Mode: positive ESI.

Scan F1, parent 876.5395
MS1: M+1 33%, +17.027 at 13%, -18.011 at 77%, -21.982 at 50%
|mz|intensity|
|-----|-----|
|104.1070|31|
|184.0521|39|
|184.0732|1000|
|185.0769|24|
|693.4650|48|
No confident match or formula. tR 239 s. Energy setting: 30.

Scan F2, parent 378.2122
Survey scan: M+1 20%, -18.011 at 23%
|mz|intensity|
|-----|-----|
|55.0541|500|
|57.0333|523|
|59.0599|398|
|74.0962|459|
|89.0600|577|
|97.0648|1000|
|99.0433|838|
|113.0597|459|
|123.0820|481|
Ion formula C17H32NO8+; adduct and structure open. tR 240 s. Energy setting: 30.
Peak assignments: m/z 55.0541 C4H7+; m/z 57.0333 C3H5O+; m/z 89.0600 C4H9O2+; m/z 97.0648 C6H9O+; m/z 99.0433 C5H7O2+; m/z 113.0597 C6H9O2+

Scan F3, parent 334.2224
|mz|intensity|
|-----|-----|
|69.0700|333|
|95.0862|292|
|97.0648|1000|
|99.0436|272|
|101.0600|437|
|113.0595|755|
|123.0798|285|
Ion formula C16H32NO6+; adduct and structure open. tR 240 s. Energy setting: 30.
Peak assignments: m/z 69.0700 C5H9+; m/z 95.0862 C7H11+; m/z 97.0648 C6H9O+; m/z 99.0436 C5H7O2+; m/z 101.0600 C5H9O2+; m/z 113.0595 C6H9O2+; m/z 123.0798 C8H11O+

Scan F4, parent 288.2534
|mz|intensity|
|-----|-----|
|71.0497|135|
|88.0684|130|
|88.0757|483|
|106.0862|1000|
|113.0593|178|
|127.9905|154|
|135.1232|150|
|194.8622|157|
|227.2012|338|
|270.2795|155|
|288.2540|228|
[M+H]+ of C16H33NO3: Lauryl diethanolamide, CCCCCCCCCCCC(=O)N(CCO)CCO, or an isomer much like it. tR 240 s. Energy setting: 30.
Peak assignments: m/z 71.0497 C4H7O+; m/z 88.0757 C4H10NO+; m/z 106.0862 C4H12NO2+; m/z 113.0593 C6H9O2+; m/z 288.2540 C16H34NO3+ (precursor)
Chance of each structure for C16H33NO3 [M+H]+: Lauryl diethanolamide, CCCCCCCCCCCC(=O)N(CCO)CCO (15%); other (85%)

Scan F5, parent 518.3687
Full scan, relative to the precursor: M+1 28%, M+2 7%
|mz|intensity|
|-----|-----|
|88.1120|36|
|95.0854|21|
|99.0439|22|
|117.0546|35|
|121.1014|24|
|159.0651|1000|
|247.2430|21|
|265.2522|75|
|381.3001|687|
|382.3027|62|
Ion formula C27H52NO8+; adduct and structure open. tR 241 s. Energy setting: 30.
Peak assignments: m/z 159.0651 C7H11O4+; m/z 265.2522 C18H33O+; m/z 381.3001 C23H41O4+

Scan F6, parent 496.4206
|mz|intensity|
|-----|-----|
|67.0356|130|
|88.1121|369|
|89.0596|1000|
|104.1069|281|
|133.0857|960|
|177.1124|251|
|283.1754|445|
Ion formula C26H58NO7+; adduct and structure open. tR 241 s. Energy setting: 30.
Peak assignments: m/z 283.1754 C12H27O7+

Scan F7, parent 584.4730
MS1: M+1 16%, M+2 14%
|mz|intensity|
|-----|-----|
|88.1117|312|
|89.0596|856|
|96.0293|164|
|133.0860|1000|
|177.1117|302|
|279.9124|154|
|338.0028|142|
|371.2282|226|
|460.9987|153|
Ion formula C30H66NO9+; adduct and structure open. tR 242 s. Energy setting: 30.
Peak assignments: m/z 89.0596 C4H9O2+; m/z 133.0860 C6H13O3+; m/z 177.1117 C8H17O4+

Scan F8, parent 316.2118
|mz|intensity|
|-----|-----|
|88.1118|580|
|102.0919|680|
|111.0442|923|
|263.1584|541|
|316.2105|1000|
Ion formula C16H30NO5+; adduct and structure open. tR 242 s. Energy setting: 30.
Peak assignments: m/z 88.1118 C5H14N+; m/z 102.0919 C5H12NO+; m/z 111.0442 C6H7O2+; m/z 316.2105 C16H30NO5+ (precursor)

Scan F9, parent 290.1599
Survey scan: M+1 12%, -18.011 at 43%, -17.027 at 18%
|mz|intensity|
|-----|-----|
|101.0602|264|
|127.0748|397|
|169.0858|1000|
C13H24NO6+; most likely C13H20O6 as [M+NH4]+. No structure assigned. tR 243 s. Energy setting: 30.
Peak assignments: m/z 101.0602 C5H9O2+; m/z 127.0748 C7H11O2+; m/z 169.0858 C9H13O3+

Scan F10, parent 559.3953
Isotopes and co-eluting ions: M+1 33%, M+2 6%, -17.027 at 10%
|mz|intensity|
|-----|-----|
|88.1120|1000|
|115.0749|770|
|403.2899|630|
Ion formula C29H55N2O8+; adduct and structure open. This ion alone may not settle the call. tR 243 s. Energy setting: 30.
Peak assignments: m/z 88.1120 C5H14N+; m/z 115.0749 C6H11O2+

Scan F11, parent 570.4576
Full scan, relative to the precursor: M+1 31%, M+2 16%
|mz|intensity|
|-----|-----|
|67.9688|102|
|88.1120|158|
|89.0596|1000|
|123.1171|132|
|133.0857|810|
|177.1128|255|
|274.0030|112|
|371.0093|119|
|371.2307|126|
C29H64NO9+; most likely C29H60O9 as [M+NH4]+. No structure assigned. Class: Organooxygen compounds. tR 243 s. Energy setting: 30.
Peak assignments: m/z 89.0596 C4H9O2+; m/z 123.1171 C9H15+; m/z 133.0857 C6H13O3+; m/z 177.1128 C8H17O4+
Chance of each structure for C29H60O9 [M+NH4]+: CCCCCCCCCCCC(C)OCCOCCOCCOCCOCCOCCOCCOCCO (26%); CCCCCCCCCCCCCOCCOCCOCCOCCOCCOCCOCCOCCO (14%); CCCCCCCCCCC(CC)OCCOCCOCCOCCOCCOCCOCCOCCO (in silico) (4%); CCCCCCC(CCCCCC)OCCOCCOCCOCCOCCOCCOCCOCCO (in silico) (3%); other (53%)

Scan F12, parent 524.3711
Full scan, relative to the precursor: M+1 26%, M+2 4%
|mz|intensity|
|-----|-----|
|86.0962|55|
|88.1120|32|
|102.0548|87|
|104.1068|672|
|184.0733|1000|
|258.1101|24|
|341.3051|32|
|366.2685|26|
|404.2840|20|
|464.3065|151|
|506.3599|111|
LPC 18:0, C26H54NO7P, [M+H]+; lysophosphatidylcholine by its class-specific fragments. tR 244 s. Energy setting: 30.
Peak assignments: m/z 86.0962 C5H12N+; m/z 102.0548 C4H8NO2+; m/z 104.1068 C5H14NO+; m/z 184.0733 C5H15NO4P+; m/z 506.3599 C26H53NO6P+ (loss of H2O)

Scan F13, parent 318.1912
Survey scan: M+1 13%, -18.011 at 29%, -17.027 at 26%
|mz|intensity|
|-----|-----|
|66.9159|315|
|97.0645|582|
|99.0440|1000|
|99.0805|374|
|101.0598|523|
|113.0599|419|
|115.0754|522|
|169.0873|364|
Ion formula probably C15H28NO6+. tR 244 s. Energy setting: 30.
Peak assignments: m/z 97.0645 C6H9O+; m/z 99.0440 C5H7O2+; m/z 99.0805 C6H11O+; m/z 101.0598 C5H9O2+; m/z 113.0599 C6H9O2+; m/z 115.0754 C6H11O2+

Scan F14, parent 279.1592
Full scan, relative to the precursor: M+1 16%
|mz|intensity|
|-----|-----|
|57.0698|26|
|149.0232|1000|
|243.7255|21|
Ion formula C16H23O4+; adduct and structure open. tR 245 s. Energy setting: 30.
Peak assignments: m/z 149.0232 C8H5O3+
Chance of each structure for C16H22O4 [M+H]+: Dibutyl phthalate, CCCCOC(=O)c1ccccc1C(=O)OCCCC (26%); Diisobutyl phthalate, CC(C)COC(=O)c1ccccc1C(=O)OCC(C)C (10%); Octyl hydrogen phthalate, CCCCCCCCOC(=O)c1ccccc1C(=O)O (7%); MEHP, CCCCC(CC)COC(=O)c1ccccc1C(=O)O (4%); other (53%)

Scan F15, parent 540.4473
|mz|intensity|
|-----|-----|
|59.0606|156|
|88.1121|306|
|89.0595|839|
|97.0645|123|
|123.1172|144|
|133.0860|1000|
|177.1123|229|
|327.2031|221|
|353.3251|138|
Ion formula C28H62NO8+; adduct and structure open. tR 245 s. Energy setting: 30.
Peak assignments: m/z 97.0645 C6H9O+; m/z 123.1172 C9H15+

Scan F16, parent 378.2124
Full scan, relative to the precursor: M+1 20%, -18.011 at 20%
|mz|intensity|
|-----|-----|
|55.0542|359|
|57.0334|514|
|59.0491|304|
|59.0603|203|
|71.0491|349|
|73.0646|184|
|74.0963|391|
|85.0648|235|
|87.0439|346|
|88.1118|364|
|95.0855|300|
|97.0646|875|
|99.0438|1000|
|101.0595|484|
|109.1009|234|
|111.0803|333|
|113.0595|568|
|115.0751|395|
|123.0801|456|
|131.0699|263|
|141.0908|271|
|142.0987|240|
Ion formula C17H32NO8+; adduct and structure open. tR 246 s. Energy setting: 30.
Peak assignments: m/z 55.0542 C4H7+; m/z 57.0334 C3H5O+; m/z 59.0491 C3H7O+; m/z 71.0491 C4H7O+; m/z 73.0646 C4H9O+; m/z 85.0648 C5H9O+; m/z 87.0439 C4H7O2+; m/z 95.0855 C7H11+; m/z 97.0646 C6H9O+; m/z 99.0438 C5H7O2+; m/z 101.0595 C5H9O2+; m/z 109.1009 C8H13+; m/z 111.0803 C7H11O+; m/z 113.0595 C6H9O2+; m/z 115.0751 C6H11O2+; m/z 123.0801 C8H11O+; m/z 131.0699 C6H11O3+; m/z 141.0908 C8H13O2+

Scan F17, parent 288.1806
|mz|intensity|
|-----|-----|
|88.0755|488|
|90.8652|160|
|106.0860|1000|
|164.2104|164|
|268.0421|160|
Ion formula C14H26NO5+; adduct and structure open. tR 247 s. Energy setting: 30.
Peak assignments: m/z 88.0755 C4H10NO+; m/z 106.0860 C4H12NO2+

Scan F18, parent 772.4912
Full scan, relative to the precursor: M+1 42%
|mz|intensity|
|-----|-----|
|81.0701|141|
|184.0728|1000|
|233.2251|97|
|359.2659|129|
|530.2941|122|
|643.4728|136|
Lipid: PC 36:9 (C44H70NO8P, [M+H]+). tR 247 s. Energy setting: 30.
Peak assignments: m/z 81.0701 C6H9+; m/z 184.0728 C5H15NO4P+; m/z 233.2251 C17H29+; m/z 643.4728 C43H63O4+

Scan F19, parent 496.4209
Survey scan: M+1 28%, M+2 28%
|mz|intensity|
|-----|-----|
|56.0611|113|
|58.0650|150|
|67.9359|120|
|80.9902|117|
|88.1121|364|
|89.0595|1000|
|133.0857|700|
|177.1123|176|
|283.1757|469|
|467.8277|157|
Ion formula C26H58NO7+; adduct and structure open. tR 248 s. Energy setting: 30.

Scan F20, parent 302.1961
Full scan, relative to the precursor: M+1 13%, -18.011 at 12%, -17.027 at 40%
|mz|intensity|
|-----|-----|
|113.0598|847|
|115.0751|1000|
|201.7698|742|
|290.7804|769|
Ion formula C15H28NO5+; adduct and structure open. tR 248 s. Energy setting: 30.
Peak assignments: m/z 113.0598 C6H9O2+; m/z 115.0751 C6H11O2+

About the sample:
Source: Caenorhabditis elegans
Mass spectrometer: Thermo Orbitrap ID-X Tribrid
Method: positive mode lipidomics, C18
Material: whole worms (day 1 adults)
Genotype: wild type
Medium: NGM plates with OP50, 51 mM NaCl
Time: day 1 adult
Sample: sample source: C.Elegans tissue
Project: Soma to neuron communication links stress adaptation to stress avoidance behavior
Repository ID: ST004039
